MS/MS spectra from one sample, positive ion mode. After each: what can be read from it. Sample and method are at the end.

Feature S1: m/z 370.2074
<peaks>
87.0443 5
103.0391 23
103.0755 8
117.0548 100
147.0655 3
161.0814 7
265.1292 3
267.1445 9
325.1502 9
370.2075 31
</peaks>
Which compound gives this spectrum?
C15H32NO9+; most likely C15H28O9 as [M+NH4]+. No structure assigned. Likely class: Carboxylic acids and derivatives. Confidence 0.94. It comes off at 3.9 min.
Ranked candidates for C15H28O9 [M+NH4]+: COC(=O)CCOCCOCCOCCOCCOCC(=O)OC, p=0.18 | COC(=O)CCOCCOCCOCCOCCOCCC(=O)O, p=0.13 | CCOC(=O)COCCOCCOCCOCCOCC(=O)OC (in silico), p=0.09 | other, p=0.60
Peaks: m/z 87.0443 C4H7O2+ | m/z 103.0391 C4H7O3+ | m/z 103.0755 C5H11O2+ | m/z 117.0548 C5H9O3+ | m/z 161.0814 C7H13O4+ | m/z 267.1445 C11H23O7+ | m/z 325.1502 C13H25O9+ (loss of C2H7N) | m/z 370.2075 C15H32NO9+ (precursor)

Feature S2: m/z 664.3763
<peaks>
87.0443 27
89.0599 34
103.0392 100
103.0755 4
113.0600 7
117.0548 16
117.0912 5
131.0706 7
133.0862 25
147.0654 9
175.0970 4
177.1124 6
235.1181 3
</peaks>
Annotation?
C28H58NO16+; most likely C28H54O16 as [M+NH4]+. No structure assigned. Likely class: Carboxylic acids and derivatives. Confidence 0.95. It comes off at 5.2 min.
Ranked candidates for C28H54O16 [M+NH4]+: COC(=O)CCOCCOCCOCCOCCOCCOCCOCCOCCOCCOCCOCCOCC(=O)O, p=0.15 | CC(=O)OCCOCCOCCOCCOCCOCCOCCOCCOCCOCCOCCOCCOCC(=O)O, p=0.11 | COC(=O)COCCOCCOCCOCCOCCOCCOCCOCCOCCOCCOCCOCC(=O)OC, p=0.09 | COC(=O)CCOCCOCCOCCOCCOCCOCCOCCOCCOCCOCCOCCOC(=O)OC (in silico), p=0.03 | other, p=0.62
Peaks: m/z 87.0443 C4H7O2+ | m/z 89.0599 C4H9O2+ | m/z 103.0392 C4H7O3+ | m/z 103.0755 C5H11O2+ | m/z 113.0600 C6H9O2+ | m/z 117.0548 C5H9O3+ | m/z 117.0912 C6H13O2+ | m/z 131.0706 C6H11O3+ | m/z 147.0654 C6H11O4+ | m/z 175.0970 C8H15O4+ | m/z 177.1124 C8H17O4+

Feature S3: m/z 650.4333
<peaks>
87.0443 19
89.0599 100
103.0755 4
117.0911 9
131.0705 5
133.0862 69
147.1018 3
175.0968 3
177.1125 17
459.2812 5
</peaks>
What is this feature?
C29H64NO14+; most likely C29H60O14 as [M+NH4]+. No structure assigned. Likely class: Organooxygen compounds. Confidence 0.92. It comes off at 5.7 min.
Peaks: m/z 87.0443 C4H7O2+ | m/z 89.0599 C4H9O2+ | m/z 117.0911 C6H13O2+ | m/z 131.0705 C6H11O3+ | m/z 177.1125 C8H17O4+ | m/z 459.2812 C20H43O11+

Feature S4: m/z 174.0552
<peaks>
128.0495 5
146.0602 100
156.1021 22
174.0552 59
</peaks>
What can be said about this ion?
C10H8NO2+; most likely C10H7NO2 as [M+H]+. No structure assigned. Confidence 0.96. It comes off at 2.8 min.
Ranked candidates for C10H7NO2 [M+H]+: 2-quinolinecarboxylic acid, O=C(O)c1ccc2ccccc2n1, p=0.47 | other, p=0.53
Peaks: m/z 128.0495 C9H6N+ (loss of CH2O2) | m/z 146.0602 C9H8NO+ (loss of CO) | m/z 174.0552 C10H8NO2+ (precursor)

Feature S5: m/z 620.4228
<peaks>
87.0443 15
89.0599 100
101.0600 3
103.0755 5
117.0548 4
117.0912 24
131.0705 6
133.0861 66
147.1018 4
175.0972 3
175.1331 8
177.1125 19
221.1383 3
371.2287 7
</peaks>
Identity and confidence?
C28H62NO13+; most likely C28H58O13 as [M+NH4]+. No structure assigned. Likely class: Organooxygen compounds. Confidence 0.94. It comes off at 6.0 min.
Peaks: m/z 87.0443 C4H7O2+ | m/z 89.0599 C4H9O2+ | m/z 103.0755 C5H11O2+ | m/z 117.0912 C6H13O2+ | m/z 131.0705 C6H11O3+ | m/z 147.1018 C7H15O3+ | m/z 175.1331 C9H19O3+ | m/z 177.1125 C8H17O4+ | m/z 371.2287 C16H35O9+

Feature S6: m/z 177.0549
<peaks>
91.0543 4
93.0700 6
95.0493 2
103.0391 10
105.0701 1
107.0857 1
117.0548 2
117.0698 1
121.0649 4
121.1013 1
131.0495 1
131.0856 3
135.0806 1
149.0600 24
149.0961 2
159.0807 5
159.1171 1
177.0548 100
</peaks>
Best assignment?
The ion is C10H9O3+. Confidence 1.00. It comes off at 5.4 min.
Peaks: m/z 91.0543 C7H7+ (loss of C3H2O3) | m/z 93.0700 C7H9+ (loss of C3O3) | m/z 95.0493 C6H7O+ (loss of C4H2O2) | m/z 105.0701 C8H9+ (loss of C2O3) | m/z 121.0649 C8H9O+ (loss of C2O2) | m/z 149.0600 C9H9O2+ (loss of CO) | m/z 177.0548 C10H9O3+ (precursor)

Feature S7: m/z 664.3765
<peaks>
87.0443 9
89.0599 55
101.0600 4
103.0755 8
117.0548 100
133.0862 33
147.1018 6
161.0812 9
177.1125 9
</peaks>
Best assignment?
C28H58NO16+; most likely C28H54O16 as [M+NH4]+. No structure assigned. Likely class: Carboxylic acids and derivatives. Confidence 1.00. It comes off at 6.0 min.
Ranked candidates for C28H54O16 [M+NH4]+: COC(=O)COCCOCCOCCOCCOCCOCCOCCOCCOCCOCCOCCOCC(=O)OC, p=0.46 | O=C(O)CCOCCOCCOCCOCCOCCOCCOCCOCCOCCOCCOCCOCCC(=O)O, p=0.20 | other, p=0.34
Peaks: m/z 87.0443 C4H7O2+ | m/z 89.0599 C4H9O2+ | m/z 101.0600 C5H9O2+ | m/z 103.0755 C5H11O2+ | m/z 117.0548 C5H9O3+ | m/z 147.1018 C7H15O3+ | m/z 161.0812 C7H13O4+ | m/z 177.1125 C8H17O4+

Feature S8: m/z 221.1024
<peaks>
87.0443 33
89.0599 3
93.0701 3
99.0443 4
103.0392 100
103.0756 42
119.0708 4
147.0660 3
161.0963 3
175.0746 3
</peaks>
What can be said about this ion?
The ion is C9H17O6+. Confidence 1.00. It comes off at 2.6 min.
Peaks: m/z 87.0443 C4H7O2+ | m/z 103.0392 C4H7O3+ | m/z 103.0756 C5H11O2+

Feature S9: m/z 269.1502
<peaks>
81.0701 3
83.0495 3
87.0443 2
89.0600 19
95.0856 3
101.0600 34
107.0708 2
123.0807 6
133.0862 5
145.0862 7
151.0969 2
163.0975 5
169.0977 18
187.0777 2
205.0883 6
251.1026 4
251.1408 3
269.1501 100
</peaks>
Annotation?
Tentative composition C13H21N2O4+. Confidence 0.82. It comes off at 2.0 min.
Peaks: m/z 81.0701 C6H9+ | m/z 83.0495 C5H7O+ | m/z 87.0443 C4H7O2+ | m/z 89.0600 C4H9O2+ | m/z 95.0856 C7H11+ | m/z 101.0600 C5H9O2+ | m/z 107.0708 C4H11O3+ | m/z 123.0807 C8H11O+ | m/z 145.0862 C7H13O3+ | m/z 151.0969 C6H15O4+ | m/z 163.0975 C7H15O4+ | m/z 169.0977 C8H13N2O2+ | m/z 269.1501 C13H21N2O4+ (precursor)

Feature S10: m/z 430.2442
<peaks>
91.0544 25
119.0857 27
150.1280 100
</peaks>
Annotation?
Level 4: C21H36NO8+. It comes off at 3.5 min.
Peaks: m/z 91.0544 C7H7+ | m/z 119.0857 C9H11+ | m/z 150.1280 C10H16N+

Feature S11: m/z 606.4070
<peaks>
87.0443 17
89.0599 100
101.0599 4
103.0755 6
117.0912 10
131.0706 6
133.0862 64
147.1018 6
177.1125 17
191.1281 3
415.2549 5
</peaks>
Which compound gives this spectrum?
C27H60NO13+; most likely C27H56O13 as [M+NH4]+. No structure assigned. Likely class: Organooxygen compounds. Confidence 0.99. It comes off at 5.5 min.
Peaks: m/z 87.0443 C4H7O2+ | m/z 89.0599 C4H9O2+ | m/z 103.0755 C5H11O2+ | m/z 117.0912 C6H13O2+ | m/z 131.0706 C6H11O3+ | m/z 147.1018 C7H15O3+ | m/z 177.1125 C8H17O4+ | m/z 415.2549 C18H39O10+

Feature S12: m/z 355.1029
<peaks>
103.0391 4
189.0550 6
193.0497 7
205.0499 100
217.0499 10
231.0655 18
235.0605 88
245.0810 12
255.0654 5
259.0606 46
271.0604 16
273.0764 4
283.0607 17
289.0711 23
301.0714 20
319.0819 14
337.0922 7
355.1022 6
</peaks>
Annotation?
The ion is C16H19O9+. Likely class: Organooxygen compounds. Confidence 1.00. It comes off at 3.3 min.
Peaks: m/z 103.0391 C4H7O3+ | m/z 189.0550 C11H9O3+ | m/z 193.0497 C10H9O4+ | m/z 205.0499 C11H9O4+ | m/z 217.0499 C12H9O4+ | m/z 231.0655 C13H11O4+ | m/z 235.0605 C12H11O5+ | m/z 245.0810 C14H13O4+ | m/z 255.0654 C15H11O4+ | m/z 259.0606 C14H11O5+ (loss of C2H8O4) | m/z 271.0604 C15H11O5+ (loss of CH8O4) | m/z 273.0764 C15H13O5+ (loss of CH6O4) | m/z 283.0607 C16H11O5+ (loss of H8O4) | m/z 289.0711 C15H13O6+ (loss of CH6O3) | m/z 301.0714 C16H13O6+ (loss of 3 H2O) | m/z 319.0819 C16H15O7+ (loss of 2 H2O) | m/z 337.0922 C16H17O8+ (loss of H2O) | m/z 355.1022 C16H19O9+ (precursor)

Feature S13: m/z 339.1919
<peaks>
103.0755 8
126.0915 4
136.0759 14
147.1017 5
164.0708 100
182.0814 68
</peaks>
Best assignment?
Formula only (level 4): C17H26N2O5, [M+H]+. It comes off at 5.4 min.
Peaks: m/z 103.0755 C5H11O2+ | m/z 136.0759 C8H10NO+ | m/z 147.1017 C7H15O3+ | m/z 164.0708 C9H10NO2+ | m/z 182.0814 C9H12NO3+

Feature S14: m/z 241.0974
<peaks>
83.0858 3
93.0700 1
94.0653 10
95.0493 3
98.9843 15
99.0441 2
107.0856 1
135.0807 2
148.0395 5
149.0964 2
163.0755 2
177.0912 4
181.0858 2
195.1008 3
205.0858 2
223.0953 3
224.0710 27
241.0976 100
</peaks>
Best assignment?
C14H13N2O2+; most likely C14H12N2O2 as [M+H]+. No structure assigned. Confidence 0.91. It comes off at 3.2 min.
Peaks: m/z 93.0700 C7H9+ | m/z 94.0653 C6H8N+ | m/z 95.0493 C6H7O+ | m/z 99.0441 C5H7O2+ | m/z 148.0395 C8H6NO2+ (loss of C6H7N) | m/z 163.0755 C10H11O2+ (loss of C4H2N2) | m/z 224.0710 C14H10NO2+ (loss of NH3) | m/z 241.0976 C14H13N2O2+ (precursor)

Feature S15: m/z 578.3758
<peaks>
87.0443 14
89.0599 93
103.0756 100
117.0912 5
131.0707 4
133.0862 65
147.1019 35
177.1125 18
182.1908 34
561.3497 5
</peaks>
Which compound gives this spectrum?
The ion is C25H56NO13+. Likely class: Organooxygen compounds. Confidence 1.00. It comes off at 5.0 min.
Peaks: m/z 87.0443 C4H7O2+ | m/z 89.0599 C4H9O2+ | m/z 103.0756 C5H11O2+ | m/z 117.0912 C6H13O2+ | m/z 147.1019 C7H15O3+ | m/z 177.1125 C8H17O4+ | m/z 182.1908 C12H24N+ | m/z 561.3497 C25H53O13+ (loss of NH3)

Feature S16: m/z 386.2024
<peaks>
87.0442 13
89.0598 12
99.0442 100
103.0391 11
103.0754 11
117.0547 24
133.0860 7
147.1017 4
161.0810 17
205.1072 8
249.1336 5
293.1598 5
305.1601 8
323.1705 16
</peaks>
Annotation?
C15H32NO10+; most likely C15H28O10 as [M+NH4]+. No structure assigned. Likely class: Carboxylic acids and derivatives. Confidence 0.95. It comes off at 3.8 min.
Peaks: m/z 87.0442 C4H7O2+ | m/z 89.0598 C4H9O2+ | m/z 99.0442 C5H7O2+ | m/z 103.0391 C4H7O3+ | m/z 103.0754 C5H11O2+ | m/z 117.0547 C5H9O3+ | m/z 161.0810 C7H13O4+ | m/z 205.1072 C9H17O5+ | m/z 249.1336 C11H21O6+ | m/z 293.1598 C13H25O7+ (loss of C2H7NO3) | m/z 305.1601 C14H25O7+ (loss of CH7NO3) | m/z 323.1705 C14H27O8+ (loss of CH5NO2)

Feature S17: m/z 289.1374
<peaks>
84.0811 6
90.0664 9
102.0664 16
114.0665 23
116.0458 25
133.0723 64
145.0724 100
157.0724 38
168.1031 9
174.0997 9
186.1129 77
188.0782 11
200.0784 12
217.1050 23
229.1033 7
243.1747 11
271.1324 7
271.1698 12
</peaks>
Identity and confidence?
The ion is C8H17N8O4+. Confidence 0.98. It comes off at 1.1 min.
Peaks: m/z 102.0664 C3H8N3O+ | m/z 114.0665 C4H8N3O+ | m/z 116.0458 C3H6N3O2+ | m/z 145.0724 C4H9N4O2+ | m/z 157.0724 C5H9N4O2+ | m/z 174.0997 C5H12N5O2+ | m/z 188.0782 C5H10N5O3+ | m/z 200.0784 C6H10N5O3+ (loss of C2H7N3O) | m/z 217.1050 C6H13N6O3+ (loss of C2H4N2O)

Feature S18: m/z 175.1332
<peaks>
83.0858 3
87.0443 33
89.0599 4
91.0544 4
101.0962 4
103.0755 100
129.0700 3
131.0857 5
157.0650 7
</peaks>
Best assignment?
The ion is C9H19O3+. Confidence 0.99. It comes off at 5.5 min.
Peaks: m/z 87.0443 C4H7O2+ (loss of C5H12O) | m/z 91.0544 C7H7+ (loss of C2H12O3) | m/z 101.0962 C6H13O+ (loss of C3H6O2) | m/z 103.0755 C5H11O2+ (loss of C4H8O)

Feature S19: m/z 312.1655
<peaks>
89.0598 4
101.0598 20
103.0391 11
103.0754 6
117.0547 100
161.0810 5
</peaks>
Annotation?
C12H26NO8+; most likely C12H22O8 as [M+NH4]+. No structure assigned. Confidence 0.97. It comes off at 4.4 min.
Peaks: m/z 89.0598 C4H9O2+ | m/z 101.0598 C5H9O2+ | m/z 103.0391 C4H7O3+ | m/z 103.0754 C5H11O2+ | m/z 117.0547 C5H9O3+ | m/z 161.0810 C7H13O4+

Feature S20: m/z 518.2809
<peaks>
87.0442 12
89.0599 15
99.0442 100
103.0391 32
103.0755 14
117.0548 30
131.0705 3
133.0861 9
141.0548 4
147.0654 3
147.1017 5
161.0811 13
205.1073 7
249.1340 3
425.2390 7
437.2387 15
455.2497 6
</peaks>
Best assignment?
C21H44NO13+; most likely C21H40O13 as [M+NH4]+. No structure assigned. Likely class: Carboxylic acids and derivatives. Confidence 0.95. It comes off at 4.5 min.
Peaks: m/z 87.0442 C4H7O2+ | m/z 89.0599 C4H9O2+ | m/z 99.0442 C5H7O2+ | m/z 103.0391 C4H7O3+ | m/z 103.0755 C5H11O2+ | m/z 117.0548 C5H9O3+ | m/z 147.1017 C7H15O3+ | m/z 161.0811 C7H13O4+ | m/z 205.1073 C9H17O5+ | m/z 425.2390 C19H37O10+ (loss of C2H7NO3) | m/z 437.2387 C20H37O10+ (loss of CH7NO3) | m/z 455.2497 C20H39O11+ (loss of CH5NO2)

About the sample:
Source given for the study: environmental samples
Acquired on: Q Exactive
Study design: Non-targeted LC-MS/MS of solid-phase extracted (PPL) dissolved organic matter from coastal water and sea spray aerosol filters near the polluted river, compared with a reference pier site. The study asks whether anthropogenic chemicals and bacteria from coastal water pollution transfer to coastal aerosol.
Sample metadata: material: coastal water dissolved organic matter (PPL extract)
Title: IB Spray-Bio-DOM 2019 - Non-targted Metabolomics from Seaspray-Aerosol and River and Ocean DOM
